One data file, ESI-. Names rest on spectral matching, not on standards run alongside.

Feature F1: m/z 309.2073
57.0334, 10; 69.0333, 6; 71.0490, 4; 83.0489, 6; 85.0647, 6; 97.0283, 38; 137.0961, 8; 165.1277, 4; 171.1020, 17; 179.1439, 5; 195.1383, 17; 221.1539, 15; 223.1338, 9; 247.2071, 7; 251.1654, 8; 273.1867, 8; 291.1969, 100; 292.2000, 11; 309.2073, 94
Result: Ion formula C18H29O4-; adduct and structure open. Estimated probability 1.00. Collision energy 27.5.
Peak formulas, by exact mass: m/z 309.2073 C18H29O4- (precursor); m/z 291.1969 C18H27O3- (loss of H2O); m/z 273.1867 C18H25O2- (loss of 2 H2O); m/z 251.1654 C15H23O3- (loss of C3H6O); m/z 247.2071 C17H27O- (loss of CH2O3); m/z 223.1338 C13H19O3- (loss of C5H10O); m/z 221.1539 C14H21O2- (loss of C4H8O2); m/z 195.1383 C12H19O2- (loss of C6H10O2); m/z 179.1439 C12H19O- (loss of C6H10O3); m/z 171.1020 C9H15O3- (loss of C9H14O); m/z 165.1277 C11H17O- (loss of C7H12O3)

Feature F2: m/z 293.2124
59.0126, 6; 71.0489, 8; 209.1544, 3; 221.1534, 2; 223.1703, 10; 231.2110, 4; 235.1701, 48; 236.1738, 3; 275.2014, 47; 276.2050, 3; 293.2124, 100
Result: Ion formula C18H29O3-; adduct and structure open. Estimated probability 1.00. Collision energy 27.5.
Peak formulas, by exact mass: m/z 293.2124 C18H29O3- (precursor); m/z 275.2014 C18H27O2- (loss of H2O); m/z 235.1701 C15H23O2- (loss of C3H6O); m/z 231.2110 C17H27- (loss of CH2O3); m/z 223.1703 C14H23O2- (loss of C4H6O); m/z 209.1544 C13H21O2- (loss of C5H8O)

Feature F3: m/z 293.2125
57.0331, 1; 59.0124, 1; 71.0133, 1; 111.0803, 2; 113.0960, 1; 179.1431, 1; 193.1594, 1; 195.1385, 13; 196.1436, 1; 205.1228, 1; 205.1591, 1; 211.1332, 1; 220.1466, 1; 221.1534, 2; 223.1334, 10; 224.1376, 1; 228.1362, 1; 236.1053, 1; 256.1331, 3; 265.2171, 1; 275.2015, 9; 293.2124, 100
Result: Ion formula C18H29O3-; adduct and structure open. Likely class: Fatty Acyls. Estimated probability 1.00. Collision energy 27.5.
Peak formulas, by exact mass: m/z 293.2124 C18H29O3- (precursor); m/z 275.2015 C18H27O2- (loss of H2O); m/z 265.2171 C17H29O2- (loss of CO); m/z 223.1334 C13H19O3- (loss of C5H10); m/z 211.1332 C12H19O3- (loss of C6H10); m/z 205.1591 C14H21O- (loss of C4H8O2); m/z 205.1228 C13H17O2- (loss of C5H12O); m/z 195.1385 C12H19O2- (loss of C6H10O); m/z 193.1594 C13H21O- (loss of C5H8O2); m/z 71.0133 C3H3O2-

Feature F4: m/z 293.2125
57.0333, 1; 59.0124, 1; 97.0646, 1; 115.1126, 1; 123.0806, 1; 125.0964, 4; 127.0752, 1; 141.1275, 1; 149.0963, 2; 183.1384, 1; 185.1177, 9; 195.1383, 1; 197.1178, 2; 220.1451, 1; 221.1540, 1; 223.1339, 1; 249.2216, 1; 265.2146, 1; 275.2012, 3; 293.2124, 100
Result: Ion formula C18H29O3-; adduct and structure open. Estimated probability 1.00. Collision energy 27.5.
Peak formulas, by exact mass: m/z 293.2124 C18H29O3- (precursor); m/z 275.2012 C18H27O2- (loss of H2O); m/z 249.2216 C17H29O- (loss of CO2); m/z 223.1339 C13H19O3- (loss of C5H10); m/z 221.1540 C14H21O2- (loss of C4H8O); m/z 197.1178 C11H17O3- (loss of C7H12); m/z 195.1383 C12H19O2- (loss of C6H10O); m/z 185.1177 C10H17O3- (loss of C8H12); m/z 183.1384 C11H19O2- (loss of C7H10O); m/z 149.0963 C10H13O- (loss of C8H16O2); m/z 125.0964 C8H13O- (loss of C10H16O2); m/z 123.0806 C8H11O- (loss of C10H18O2); m/z 115.1126 C7H15O- (loss of C11H14O2)

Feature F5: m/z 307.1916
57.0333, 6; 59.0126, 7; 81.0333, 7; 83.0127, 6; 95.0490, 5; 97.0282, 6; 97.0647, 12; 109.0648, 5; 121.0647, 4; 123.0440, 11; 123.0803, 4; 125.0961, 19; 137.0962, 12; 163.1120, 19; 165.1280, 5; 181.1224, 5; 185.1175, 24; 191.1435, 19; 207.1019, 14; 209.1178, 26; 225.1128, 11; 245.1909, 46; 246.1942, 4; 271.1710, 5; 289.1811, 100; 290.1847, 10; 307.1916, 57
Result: Ion formula C18H27O4-; adduct and structure open. Estimated probability 1.00. Collision energy 27.5.
Peak formulas, by exact mass: m/z 307.1916 C18H27O4- (precursor); m/z 289.1811 C18H25O3- (loss of H2O); m/z 271.1710 C18H23O2- (loss of 2 H2O); m/z 245.1909 C17H25O- (loss of CH2O3); m/z 225.1128 C12H17O4- (loss of C6H10); m/z 209.1178 C12H17O3- (loss of C6H10O); m/z 207.1019 C12H15O3- (loss of C6H12O); m/z 191.1435 C13H19O- (loss of C5H8O3); m/z 185.1175 C10H17O3- (loss of C8H10O); m/z 165.1280 C11H17O- (loss of C7H10O3)

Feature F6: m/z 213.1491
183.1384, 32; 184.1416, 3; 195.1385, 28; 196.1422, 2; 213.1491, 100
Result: Ion formula C12H21O3-; adduct and structure open. Estimated probability 1.00. Collision energy 27.5.
Peak formulas, by exact mass: m/z 213.1491 C12H21O3- (precursor); m/z 195.1385 C12H19O2- (loss of H2O); m/z 183.1384 C11H19O2- (loss of CH2O)

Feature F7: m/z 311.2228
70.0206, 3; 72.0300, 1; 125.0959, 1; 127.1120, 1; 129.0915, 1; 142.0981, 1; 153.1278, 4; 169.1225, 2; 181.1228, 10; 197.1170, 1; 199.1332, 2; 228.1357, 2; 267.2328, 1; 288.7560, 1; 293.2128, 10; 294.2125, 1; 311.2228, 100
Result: Ion formula C18H31O4-; adduct and structure open. Estimated probability 1.00. Collision energy 27.5.
Peak formulas, by exact mass: m/z 311.2228 C18H31O4- (precursor); m/z 293.2128 C18H29O3- (loss of H2O); m/z 267.2328 C17H31O2- (loss of CO2); m/z 199.1332 C11H19O3- (loss of C7H12O); m/z 181.1228 C11H17O2- (loss of C7H14O2); m/z 153.1278 C10H17O- (loss of C8H14O3); m/z 129.0915 C7H13O2- (loss of C11H18O2); m/z 127.1120 C8H15O- (loss of C10H16O3)

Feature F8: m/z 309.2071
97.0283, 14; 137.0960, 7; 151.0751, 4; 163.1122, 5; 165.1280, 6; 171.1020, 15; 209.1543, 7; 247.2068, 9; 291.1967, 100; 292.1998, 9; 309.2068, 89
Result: Ion formula C18H29O4-; adduct and structure open. Estimated probability 1.00. Collision energy 27.5.
Peak formulas, by exact mass: m/z 309.2068 C18H29O4- (precursor); m/z 291.1967 C18H27O3- (loss of H2O); m/z 247.2068 C17H27O- (loss of CH2O3); m/z 209.1543 C13H21O2- (loss of C5H8O2); m/z 171.1020 C9H15O3- (loss of C9H14O); m/z 165.1280 C11H17O- (loss of C7H12O3); m/z 163.1122 C11H15O- (loss of C7H14O3)

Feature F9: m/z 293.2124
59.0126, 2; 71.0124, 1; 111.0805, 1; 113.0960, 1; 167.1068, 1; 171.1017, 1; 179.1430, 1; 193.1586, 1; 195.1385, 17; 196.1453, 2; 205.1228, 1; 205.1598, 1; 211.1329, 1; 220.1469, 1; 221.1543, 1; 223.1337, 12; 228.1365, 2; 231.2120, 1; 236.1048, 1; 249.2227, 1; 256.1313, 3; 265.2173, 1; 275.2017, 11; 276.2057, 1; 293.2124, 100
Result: Ion formula C18H29O3-; adduct and structure open. Estimated probability 1.00. Collision energy 27.5.
Peak formulas, by exact mass: m/z 293.2124 C18H29O3- (precursor); m/z 275.2017 C18H27O2- (loss of H2O); m/z 265.2173 C17H29O2- (loss of CO); m/z 249.2227 C17H29O- (loss of CO2); m/z 231.2120 C17H27- (loss of CH2O3); m/z 223.1337 C13H19O3- (loss of C5H10); m/z 221.1543 C14H21O2- (loss of C4H8O); m/z 205.1598 C14H21O- (loss of C4H8O2); m/z 205.1228 C13H17O2- (loss of C5H12O); m/z 195.1385 C12H19O2- (loss of C6H10O)

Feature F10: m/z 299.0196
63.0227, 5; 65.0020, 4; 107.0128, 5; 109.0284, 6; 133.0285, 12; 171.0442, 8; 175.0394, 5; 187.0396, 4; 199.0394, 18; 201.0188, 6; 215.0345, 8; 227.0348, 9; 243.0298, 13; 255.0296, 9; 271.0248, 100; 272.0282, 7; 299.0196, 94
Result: Ion C15H7O7-, likely [M-H]- of C15H8O7; structure open. Likely class: Isoflavonoids. Estimated probability 0.99. Collision energy 27.5.
Peak formulas, by exact mass: m/z 299.0196 C15H7O7- (precursor); m/z 243.0298 C13H7O5- (loss of C2O2); m/z 227.0348 C13H7O4- (loss of C2O3); m/z 215.0345 C12H7O4- (loss of C3O3); m/z 199.0394 C12H7O3- (loss of C3O4)
Candidates for C15H8O7 [M-H]-, with the chance of each: O=c1c2c(O)cc(O)cc2oc2oc3cc(O)c(O)cc3c12 (in silico): 12%; Demethylwedelolactone, O=c1oc2cc(O)cc(O)c2c2oc3cc(O)c(O)cc3c12: 5%; Isodemethylwedelolactone, O=c1oc2c(O)cc(O)cc2c2oc3cc(O)c(O)cc3c12: 4%; something else: 79%

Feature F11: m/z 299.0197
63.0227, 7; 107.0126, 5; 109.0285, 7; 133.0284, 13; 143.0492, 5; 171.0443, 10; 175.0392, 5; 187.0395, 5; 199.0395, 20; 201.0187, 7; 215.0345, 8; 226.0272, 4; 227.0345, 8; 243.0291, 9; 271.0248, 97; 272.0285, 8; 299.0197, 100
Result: Ion C15H7O7-, likely [M-H]- of C15H8O7; structure open. Estimated probability 0.99. Collision energy 27.5.
Peak formulas, by exact mass: m/z 299.0197 C15H7O7- (precursor); m/z 243.0291 C13H7O5- (loss of C2O2); m/z 227.0345 C13H7O4- (loss of C2O3); m/z 215.0345 C12H7O4- (loss of C3O3); m/z 199.0395 C12H7O3- (loss of C3O4)
Candidates for C15H8O7 [M-H]-, with the chance of each: O=c1c2c(O)cc(O)cc2oc2oc3cc(O)c(O)cc3c12 (in silico): 12%; Demethylwedelolactone, O=c1oc2cc(O)cc(O)c2c2oc3cc(O)c(O)cc3c12: 5%; Isodemethylwedelolactone, O=c1oc2c(O)cc(O)cc2c2oc3cc(O)c(O)cc3c12: 4%; something else: 79%

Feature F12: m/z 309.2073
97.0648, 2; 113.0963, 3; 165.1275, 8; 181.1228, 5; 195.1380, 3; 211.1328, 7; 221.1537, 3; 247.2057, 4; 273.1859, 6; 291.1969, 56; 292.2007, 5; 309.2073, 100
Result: Ion formula C18H29O4-; adduct and structure open. Estimated probability 1.00. Collision energy 27.5.
Peak formulas, by exact mass: m/z 309.2073 C18H29O4- (precursor); m/z 291.1969 C18H27O3- (loss of H2O); m/z 273.1859 C18H25O2- (loss of 2 H2O); m/z 181.1228 C11H17O2- (loss of C7H12O2)

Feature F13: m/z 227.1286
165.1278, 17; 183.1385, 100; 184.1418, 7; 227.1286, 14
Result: Ion formula C12H19O4-; adduct and structure open. Estimated probability 1.00. Collision energy 27.5.
Peak formulas, by exact mass: m/z 227.1286 C12H19O4- (precursor); m/z 183.1385 C11H19O2- (loss of CO2); m/z 165.1278 C11H17O- (loss of CH2O3)

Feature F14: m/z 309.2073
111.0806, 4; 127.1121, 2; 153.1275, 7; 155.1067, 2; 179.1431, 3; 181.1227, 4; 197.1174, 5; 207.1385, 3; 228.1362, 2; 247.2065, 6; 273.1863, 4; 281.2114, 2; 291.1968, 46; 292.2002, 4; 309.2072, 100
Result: Ion formula C18H29O4-; adduct and structure open. Estimated probability 1.00. Collision energy 27.5.
Peak formulas, by exact mass: m/z 309.2072 C18H29O4- (precursor); m/z 291.1968 C18H27O3- (loss of H2O); m/z 281.2114 C17H29O3- (loss of CO); m/z 273.1863 C18H25O2- (loss of 2 H2O); m/z 247.2065 C17H27O- (loss of CH2O3); m/z 207.1385 C13H19O2- (loss of C5H10O2); m/z 181.1227 C11H17O2- (loss of C7H12O2); m/z 127.1121 C8H15O- (loss of C10H14O3); m/z 111.0806 C7H11O- (loss of C11H18O3)

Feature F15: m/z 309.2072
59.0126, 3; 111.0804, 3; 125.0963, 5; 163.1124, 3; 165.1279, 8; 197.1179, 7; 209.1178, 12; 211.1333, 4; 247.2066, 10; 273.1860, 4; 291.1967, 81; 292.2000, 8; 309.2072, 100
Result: Ion formula C18H29O4-; adduct and structure open. Estimated probability 1.00. Collision energy 27.5.
Peak formulas, by exact mass: m/z 309.2072 C18H29O4- (precursor); m/z 291.1967 C18H27O3- (loss of H2O); m/z 273.1860 C18H25O2- (loss of 2 H2O); m/z 247.2066 C17H27O- (loss of CH2O3); m/z 211.1333 C12H19O3- (loss of C6H10O); m/z 209.1178 C12H17O3- (loss of C6H12O); m/z 197.1179 C11H17O3- (loss of C7H12O); m/z 165.1279 C11H17O- (loss of C7H12O3); m/z 163.1124 C11H15O- (loss of C7H14O3); m/z 125.0963 C8H13O- (loss of C10H16O3)

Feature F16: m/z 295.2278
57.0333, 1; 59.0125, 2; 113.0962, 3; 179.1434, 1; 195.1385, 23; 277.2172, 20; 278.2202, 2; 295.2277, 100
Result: Ion formula C18H31O3-; adduct and structure open. Estimated probability 1.00. Collision energy 27.5.
Peak formulas, by exact mass: m/z 295.2277 C18H31O3- (precursor); m/z 277.2172 C18H29O2- (loss of H2O); m/z 195.1385 C12H19O2- (loss of C6H12O); m/z 179.1434 C12H19O- (loss of C6H12O2)

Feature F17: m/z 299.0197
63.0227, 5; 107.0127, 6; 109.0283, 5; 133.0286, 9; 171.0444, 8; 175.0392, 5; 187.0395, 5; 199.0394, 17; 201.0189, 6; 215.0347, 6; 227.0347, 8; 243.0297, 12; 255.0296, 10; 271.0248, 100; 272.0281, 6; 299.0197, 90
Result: Ion C15H7O7-, likely [M-H]- of C15H8O7; structure open. Estimated probability 0.99. Collision energy 27.5.
Peak formulas, by exact mass: m/z 299.0197 C15H7O7- (precursor); m/z 243.0297 C13H7O5- (loss of C2O2); m/z 227.0347 C13H7O4- (loss of C2O3); m/z 215.0347 C12H7O4- (loss of C3O3); m/z 199.0394 C12H7O3- (loss of C3O4)
Candidates for C15H8O7 [M-H]-, with the chance of each: O=c1c2c(O)cc(O)cc2oc2oc3cc(O)c(O)cc3c12 (in silico): 12%; Demethylwedelolactone, O=c1oc2cc(O)cc(O)c2c2oc3cc(O)c(O)cc3c12: 5%; Isodemethylwedelolactone, O=c1oc2c(O)cc(O)cc2c2oc3cc(O)c(O)cc3c12: 4%; something else: 79%

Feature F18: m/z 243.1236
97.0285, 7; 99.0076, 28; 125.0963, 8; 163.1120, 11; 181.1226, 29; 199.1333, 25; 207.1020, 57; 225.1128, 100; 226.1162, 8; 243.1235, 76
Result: [M-H]- of 4-Oxododecanedioic acid (C12H20O5); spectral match. O=C(O)CCCCCCCC(=O)CCC(=O)O. Collision energy 27.5.
Peak formulas, by exact mass: m/z 243.1235 C12H19O5- (precursor); m/z 225.1128 C12H17O4- (loss of H2O); m/z 207.1020 C12H15O3- (loss of 2 H2O); m/z 199.1333 C11H19O3- (loss of CO2); m/z 181.1226 C11H17O2- (loss of CH2O3); m/z 163.1120 C11H15O- (loss of CH4O4); m/z 125.0963 C8H13O- (loss of C4H6O4)

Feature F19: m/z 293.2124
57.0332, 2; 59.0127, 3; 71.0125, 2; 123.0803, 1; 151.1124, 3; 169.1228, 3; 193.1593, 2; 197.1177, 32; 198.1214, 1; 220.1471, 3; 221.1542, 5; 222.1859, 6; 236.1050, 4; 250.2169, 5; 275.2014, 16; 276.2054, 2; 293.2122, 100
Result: Ion formula C18H29O3-; adduct and structure open. Likely class: Fatty Acyls. Estimated probability 1.00. Collision energy 27.5.
Peak formulas, by exact mass: m/z 293.2122 C18H29O3- (precursor); m/z 275.2014 C18H27O2- (loss of H2O); m/z 221.1542 C14H21O2- (loss of C4H8O); m/z 220.1471 C14H20O2-•; m/z 197.1177 C11H17O3- (loss of C7H12); m/z 193.1593 C13H21O- (loss of C5H8O2); m/z 169.1228 C10H17O2- (loss of C8H12O); m/z 151.1124 C10H15O- (loss of C8H14O2)

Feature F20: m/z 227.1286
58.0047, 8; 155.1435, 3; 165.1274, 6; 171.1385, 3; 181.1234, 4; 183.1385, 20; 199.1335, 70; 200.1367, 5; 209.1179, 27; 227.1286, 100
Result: Ion formula C12H19O4-; adduct and structure open. Estimated probability 1.00. Collision energy 27.5.
Peak formulas, by exact mass: m/z 227.1286 C12H19O4- (precursor); m/z 209.1179 C12H17O3- (loss of H2O); m/z 199.1335 C11H19O3- (loss of CO); m/z 183.1385 C11H19O2- (loss of CO2); m/z 181.1234 C11H17O2- (loss of CH2O2); m/z 171.1385 C10H19O2- (loss of C2O2); m/z 155.1435 C10H19O- (loss of C2O3)

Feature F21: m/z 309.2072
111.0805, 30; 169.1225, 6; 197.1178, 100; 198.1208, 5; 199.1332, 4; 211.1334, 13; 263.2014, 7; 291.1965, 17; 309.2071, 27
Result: Ion formula C18H29O4-; adduct and structure open. Estimated probability 1.00. Collision energy 27.5.
Peak formulas, by exact mass: m/z 309.2071 C18H29O4- (precursor); m/z 291.1965 C18H27O3- (loss of H2O); m/z 263.2014 C17H27O2- (loss of CH2O2); m/z 211.1334 C12H19O3- (loss of C6H10O); m/z 199.1332 C11H19O3- (loss of C7H10O); m/z 197.1178 C11H17O3- (loss of C7H12O)

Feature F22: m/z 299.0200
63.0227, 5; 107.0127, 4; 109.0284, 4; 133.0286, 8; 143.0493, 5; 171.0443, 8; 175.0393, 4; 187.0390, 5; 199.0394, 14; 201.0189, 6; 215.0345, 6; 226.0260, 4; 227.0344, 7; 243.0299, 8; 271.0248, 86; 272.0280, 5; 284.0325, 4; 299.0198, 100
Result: Ion C15H7O7-, likely [M-H]- of C15H8O7; structure open. Estimated probability 0.99. Collision energy 27.5.
Peak formulas, by exact mass: m/z 299.0198 C15H7O7- (precursor); m/z 243.0299 C13H7O5- (loss of C2O2); m/z 227.0344 C13H7O4- (loss of C2O3); m/z 215.0345 C12H7O4- (loss of C3O3); m/z 199.0394 C12H7O3- (loss of C3O4)
Candidates for C15H8O7 [M-H]-, with the chance of each: O=c1c2c(O)cc(O)cc2oc2oc3cc(O)c(O)cc3c12 (in silico): 12%; Demethylwedelolactone, O=c1oc2cc(O)cc(O)c2c2oc3cc(O)c(O)cc3c12: 5%; Isodemethylwedelolactone, O=c1oc2c(O)cc(O)cc2c2oc3cc(O)c(O)cc3c12: 4%; something else: 79%

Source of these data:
Organism listed for the study: Albizia julibrissin
MS platform: Q Exactive
Project: Reference metabolome of Albizia julibrissin, several tissues, redundant spectra removed
